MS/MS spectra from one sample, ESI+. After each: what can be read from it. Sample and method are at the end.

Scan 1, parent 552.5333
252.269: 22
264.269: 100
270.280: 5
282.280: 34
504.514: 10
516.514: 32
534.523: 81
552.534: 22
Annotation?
Head-group and chain ions give ceramide: Cer 18:1;O2/17:0, C35H69NO3, [M+H]+. Double-bond positions are not determined. Observed at 431 s.
Annotated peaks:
  252.269 = C17H34N+
  264.269 = C18H34N+
  270.280 = C17H36NO+
  282.280 = C18H36NO+
  504.514 = C34H66NO+ (loss of CH4O2)
  516.514 = C35H66NO+ (loss of 2 H2O)
  534.523 = C35H68NO2+ (loss of H2O)
  552.534 = C35H70NO3+ precursor

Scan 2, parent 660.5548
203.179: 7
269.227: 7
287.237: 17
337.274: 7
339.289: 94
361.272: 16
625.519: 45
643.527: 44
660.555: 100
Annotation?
DG 18:1_20:4, C41H70O5, [M+NH4]+; diacylglycerol by its class-specific fragments. Observed at 464 s.
Annotated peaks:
  203.179 = C15H23+
  269.227 = C20H29+
  287.237 = C20H31O+
  337.274 = C21H37O3+
  339.289 = C21H39O3+
  361.272 = C23H37O3+
  625.519 = C41H69O4+ (loss of H2O + NH3)
  643.527 = C41H71O5+ (loss of NH3)
  660.555 = C41H74NO5+ precursor

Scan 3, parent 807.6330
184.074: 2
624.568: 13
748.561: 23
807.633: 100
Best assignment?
[M+Na]+ of SM 40:2;O2, C45H89N2O6P. Observed at 449 s.
Annotated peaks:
  748.561 = C42H80NNaO6P+ (loss of C3H9N)
  807.633 = C45H89N2NaO6P+ precursor

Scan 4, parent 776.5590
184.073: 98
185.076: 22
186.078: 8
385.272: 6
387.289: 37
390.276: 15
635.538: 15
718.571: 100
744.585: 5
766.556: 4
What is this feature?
Composition C45H79NO7P+; not identified further. Observed at 430 s.
Annotated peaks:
  184.073 = C5H15NO4P+
  387.289 = C25H39O3+
  390.276 = C20H41NO4P+

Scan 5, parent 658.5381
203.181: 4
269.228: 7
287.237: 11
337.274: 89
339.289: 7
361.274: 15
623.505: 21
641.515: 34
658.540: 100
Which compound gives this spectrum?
Lipid: DG 18:2_20:4 (C41H68O5, [M+NH4]+). Double-bond positions are not determined. Observed at 438 s.
Annotated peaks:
  203.181 = C15H23+
  269.228 = C20H29+
  287.237 = C20H31O+
  337.274 = C21H37O3+
  339.289 = C21H39O3+
  361.274 = C23H37O3+
  623.505 = C41H67O4+ (loss of H2O + NH3)
  641.515 = C41H69O5+ (loss of NH3)
  658.540 = C41H72NO5+ precursor

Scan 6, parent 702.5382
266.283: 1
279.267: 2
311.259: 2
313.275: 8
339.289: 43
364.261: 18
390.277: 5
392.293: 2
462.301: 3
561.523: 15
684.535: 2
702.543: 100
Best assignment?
Likely formula C39H76NO7P ([M+H]+, ion C39H77NO7P+). Likely class: Glycerophospholipids. Observed at 436 s.
Annotated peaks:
  311.259 = C19H35O3+
  313.275 = C19H37O3+
  339.289 = C21H39O3+
  390.277 = C20H41NO4P+
  462.301 = C23H45NO6P+
  561.523 = C37H69O3+
  684.535 = C39H75NO6P+ (loss of H2O)
  702.543 = C39H77NO7P+ precursor

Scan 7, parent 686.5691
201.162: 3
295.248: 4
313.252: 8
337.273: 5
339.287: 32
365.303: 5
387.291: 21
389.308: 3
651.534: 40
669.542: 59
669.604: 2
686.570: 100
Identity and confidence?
[M+NH4]+ of DG 18:1_22:5, C43H72O5 (rule-based lipid annotation). Observed at 467 s.
Annotated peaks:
  313.252 = C22H33O+
  337.273 = C21H37O3+
  365.303 = C23H41O3+
  387.291 = C25H39O3+
  389.308 = C25H41O3+
  651.534 = C43H71O4+ (loss of H2O + NH3)
  669.542 = C43H73O5+ (loss of NH3)
  686.570 = C43H76NO5+ precursor

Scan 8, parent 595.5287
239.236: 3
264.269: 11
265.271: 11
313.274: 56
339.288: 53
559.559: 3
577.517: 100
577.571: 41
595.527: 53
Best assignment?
Likely formula C37H70O5 ([M+H]+, ion C37H71O5+). Likely class: Glycerolipids. Observed at 483 s.
Annotated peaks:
  313.274 = C19H37O3+
  339.288 = C21H39O3+
  577.517 = C37H69O4+ (loss of H2O)
  595.527 = C37H71O5+ precursor

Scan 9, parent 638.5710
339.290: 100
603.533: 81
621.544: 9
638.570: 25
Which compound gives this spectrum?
diacylglycerol; DG 18:1_18:1; C39H72O5; [M+NH4]+. Double-bond positions are not determined. Observed at 488 s.
Annotated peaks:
  339.290 = C21H39O3+
  603.533 = C39H71O4+ (loss of H2O + NH3)
  621.544 = C39H73O5+ (loss of NH3)
  638.570 = C39H76NO5+ precursor

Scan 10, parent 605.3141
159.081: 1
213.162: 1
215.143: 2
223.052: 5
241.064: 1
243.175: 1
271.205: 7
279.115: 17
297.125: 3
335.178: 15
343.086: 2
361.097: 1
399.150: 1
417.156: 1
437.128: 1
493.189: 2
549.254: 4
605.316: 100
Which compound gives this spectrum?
[M+H]+, C33H50O6P2, CC(C)(C)c1ccc(OP2OCC3(CO2)COP(Oc2ccc(C(C)(C)C)cc2C(C)(C)C)OC3)c(C(C)(C)C)c1, Bis (2,4-di-tert-butylphenyl) pentaerythritol diphosphite [level 2] No standard was run, so an isomer is possible. Observed at 441 s.
Annotated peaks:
  159.081 = C11H11O+
  213.162 = C16H21+
  215.143 = C15H19O+
  223.052 = C11H12O3P+
  243.175 = C17H23O+
  271.205 = C19H27O+
  335.178 = C19H28O3P+
  605.316 = C33H51O6P2+ precursor

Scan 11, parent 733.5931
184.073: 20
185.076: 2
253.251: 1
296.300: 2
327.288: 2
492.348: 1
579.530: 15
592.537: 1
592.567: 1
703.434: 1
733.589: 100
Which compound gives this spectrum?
Not annotated. Observed at 444 s.

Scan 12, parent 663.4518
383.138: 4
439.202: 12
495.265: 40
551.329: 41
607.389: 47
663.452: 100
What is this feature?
Putatively Tris(2,4-di-tert-butylphenyl)phosphate (C42H63O4P, [M+H]+): CC(C)(C)c1ccc(OP(=O)(Oc2ccc(C(C)(C)C)cc2C(C)(C)C)Oc2ccc(C(C)(C)C)cc2C(C)(C)C)c(C(C)(C)C)c1. Observed at 462 s.
Annotated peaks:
  383.138 = C22H24O4P+
  439.202 = C26H32O4P+
  495.265 = C30H40O4P+
  551.329 = C34H48O4P+
  607.389 = C38H56O4P+ (loss of C4H8)
  663.452 = C42H64O4P+ precursor

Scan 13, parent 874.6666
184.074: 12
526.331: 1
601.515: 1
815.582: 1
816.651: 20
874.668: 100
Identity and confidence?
Lipid: PC O-44:7 (C52H92NO7P, [M+H]+). Observed at 486 s.
Annotated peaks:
  184.074 = C5H15NO4P+
  874.668 = C52H93NO7P+ precursor

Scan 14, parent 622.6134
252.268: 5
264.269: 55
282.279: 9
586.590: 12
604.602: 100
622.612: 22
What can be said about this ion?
Head-group and chain ions give ceramide: Cer 18:1;O2/22:0, C40H79NO3, [M+H]+. Double-bond positions are not determined. Observed at 510 s.
Annotated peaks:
  252.268 = C17H34N+
  264.269 = C18H34N+
  282.279 = C18H36NO+
  586.590 = C40H76NO+ (loss of 2 H2O)
  604.602 = C40H78NO2+ (loss of H2O)
  622.612 = C40H80NO3+ precursor

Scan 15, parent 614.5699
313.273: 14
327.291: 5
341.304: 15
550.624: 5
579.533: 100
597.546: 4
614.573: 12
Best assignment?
Best ion formula, uncertain: C37H76NO5+. Observed at 510 s.
Annotated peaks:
  313.273 = C19H37O3+
  327.291 = C20H39O3+
  341.304 = C21H41O3+
  579.533 = C37H71O4+ (loss of H2O + NH3)
  614.573 = C37H76NO5+ precursor

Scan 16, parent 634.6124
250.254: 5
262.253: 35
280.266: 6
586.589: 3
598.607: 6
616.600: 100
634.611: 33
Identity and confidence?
Likely formula C41H79NO3 ([M+H]+, ion C41H80NO3+). Observed at 509 s.
Annotated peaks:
  250.254 = C17H32N+
  262.253 = C18H32N+
  280.266 = C18H34NO+
  616.600 = C41H78NO2+ (loss of H2O)
  634.611 = C41H80NO3+ precursor

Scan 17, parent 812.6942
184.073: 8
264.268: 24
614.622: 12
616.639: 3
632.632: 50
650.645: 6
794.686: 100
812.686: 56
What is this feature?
[M+H]+ of C48H93NO8. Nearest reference: HexCer 18:1;O2/24:0; the fit is partial. Observed at 509 s.
Annotated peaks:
  264.268 = C18H34N+
  616.639 = C42H82NO+
  632.632 = C42H82NO2+
  794.686 = C48H92NO7+ (loss of H2O)

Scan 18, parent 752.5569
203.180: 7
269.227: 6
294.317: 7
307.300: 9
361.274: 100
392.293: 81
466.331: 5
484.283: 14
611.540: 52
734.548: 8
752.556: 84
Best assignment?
[M+H]+ of PE O-38:5, C43H78NO7P. Observed at 441 s.
Annotated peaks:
  203.180 = C15H23+
  269.227 = C20H29+
  294.317 = C20H40N+
  307.300 = C21H39O+
  361.274 = C23H37O3+
  466.331 = C23H49NO6P+
  484.283 = C25H43NO6P+
  611.540 = C41H71O3+
  734.548 = C43H77NO6P+ (loss of H2O)
  752.556 = C43H79NO7P+ precursor

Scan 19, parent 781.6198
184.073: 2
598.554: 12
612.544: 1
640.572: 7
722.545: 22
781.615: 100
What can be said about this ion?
Likely formula C43H87N2O6P ([M+Na]+, ion C43H87N2NaO6P+). Observed at 442 s.
Annotated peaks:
  722.545 = C40H78NNaO6P+ (loss of C3H9N)
  781.615 = C43H87N2NaO6P+ precursor

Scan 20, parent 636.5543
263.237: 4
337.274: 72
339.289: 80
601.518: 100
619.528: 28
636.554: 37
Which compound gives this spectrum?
Fragments are those of a diacylglycerol. Mass fits DG 18:1_18:2, C39H70O5, as [M+NH4]+. Observed at 464 s.
Annotated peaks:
  337.274 = C21H37O3+
  339.289 = C21H39O3+
  601.518 = C39H69O4+ (loss of H2O + NH3)
  619.528 = C39H71O5+ (loss of NH3)
  636.554 = C39H74NO5+ precursor

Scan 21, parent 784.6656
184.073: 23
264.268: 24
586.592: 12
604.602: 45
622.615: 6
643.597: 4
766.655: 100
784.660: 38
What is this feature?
Likely formula C46H89NO8 ([M+H]+, ion C46H90NO8+). Observed at 481 s.
Annotated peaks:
  264.268 = C18H34N+
  586.592 = C40H76NO+
  604.602 = C40H78NO2+
  622.615 = C40H80NO3+
  766.655 = C46H88NO7+ (loss of H2O)
  784.660 = C46H90NO8+ precursor

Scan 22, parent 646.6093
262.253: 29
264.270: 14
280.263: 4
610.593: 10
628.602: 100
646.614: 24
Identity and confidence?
Likely formula C42H79NO3 ([M+H]+, ion C42H80NO3+). Observed at 493 s.
Annotated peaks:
  262.253 = C18H32N+
  264.270 = C18H34N+
  280.263 = C18H34NO+
  610.593 = C42H76NO+ (loss of 2 H2O)
  628.602 = C42H78NO2+ (loss of H2O)
  646.614 = C42H80NO3+ precursor

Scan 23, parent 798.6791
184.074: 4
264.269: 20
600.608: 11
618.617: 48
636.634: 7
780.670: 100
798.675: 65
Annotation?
Likely formula C47H91NO8 ([M+H]+, ion C47H92NO8+). Likely class: Sphingolipids. Observed at 493 s.
Annotated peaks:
  264.269 = C18H34N+
  600.608 = C41H78NO+
  618.617 = C41H80NO2+
  636.634 = C41H82NO3+
  780.670 = C47H90NO7+ (loss of H2O)
  798.675 = C47H92NO8+ precursor

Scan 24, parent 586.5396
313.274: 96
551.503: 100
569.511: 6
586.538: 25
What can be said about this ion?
Fragments are those of a diacylglycerol. Mass fits DG 16:0_16:0, C35H68O5, as [M+NH4]+. Branching and the place of the chain on the backbone are not determined. Observed at 480 s.
Annotated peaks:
  313.274 = C19H37O3+
  551.503 = C35H67O4+ (loss of H2O + NH3)
  569.511 = C35H69O5+ (loss of NH3)
  586.538 = C35H72NO5+ precursor

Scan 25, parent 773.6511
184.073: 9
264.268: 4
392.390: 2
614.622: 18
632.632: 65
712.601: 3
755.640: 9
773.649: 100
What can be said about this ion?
Composition C44H90N2O6P+; not identified further. Observed at 502 s.
Annotated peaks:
  184.073 = C5H15NO4P+
  264.268 = C18H34N+
  614.622 = C42H80NO+
  632.632 = C42H82NO2+
  712.601 = C42H83NO5P+ (loss of C2H7NO)
  755.640 = C44H88N2O5P+ (loss of H2O)
  773.649 = C44H90N2O6P+ precursor

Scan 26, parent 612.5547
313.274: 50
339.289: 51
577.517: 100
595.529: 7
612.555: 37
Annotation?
[M+NH4]+ of DG 16:0_18:1, C37H70O5 (rule-based lipid annotation). Observed at 501 s.
Annotated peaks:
  313.274 = C19H37O3+
  339.289 = C21H39O3+
  577.517 = C37H69O4+ (loss of H2O + NH3)
  595.529 = C37H71O5+ (loss of NH3)
  612.555 = C37H74NO5+ precursor

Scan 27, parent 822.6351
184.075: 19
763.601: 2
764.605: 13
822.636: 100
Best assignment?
Level 3: PC O-40:5 | C48H88NO7P | [M+H]+. Sum composition; the individual chains are not resolved. Observed at 448 s.
Annotated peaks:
  763.601 = C46H84O6P+ (loss of C2H5NO)
  822.636 = C48H89NO7P+ precursor

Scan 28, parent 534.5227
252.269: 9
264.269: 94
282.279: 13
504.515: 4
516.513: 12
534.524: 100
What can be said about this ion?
Composition C35H68NO2+; not identified further. Likely class: Sphingolipids. Observed at 431 s.
Annotated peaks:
  252.269 = C17H34N+
  264.269 = C18H34N+
  282.279 = C18H36NO+
  504.515 = C34H66NO+ (loss of CH2O)
  516.513 = C35H66NO+ (loss of H2O)
  534.524 = C35H68NO2+ precursor

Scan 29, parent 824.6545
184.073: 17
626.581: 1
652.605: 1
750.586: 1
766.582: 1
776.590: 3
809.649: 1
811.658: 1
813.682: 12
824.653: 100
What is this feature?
[M+H]+ of PC O-40:4, C48H90NO7P (rule-based lipid annotation). Only the total of carbons and double bonds is known. Observed at 475 s.
Annotated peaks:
  184.073 = C5H15NO4P+
  652.605 = C44H78NO2+
  750.586 = C44H81NO6P+ (loss of C4H10O)
  776.590 = C46H83NO6P+ (loss of C2H8O)
  824.653 = C48H91NO7P+ precursor

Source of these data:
Sample origin: Homo sapiens
This injection: material: fasted plasma; clinical group: bipolar disorder; method: positive mode QTOF
Title: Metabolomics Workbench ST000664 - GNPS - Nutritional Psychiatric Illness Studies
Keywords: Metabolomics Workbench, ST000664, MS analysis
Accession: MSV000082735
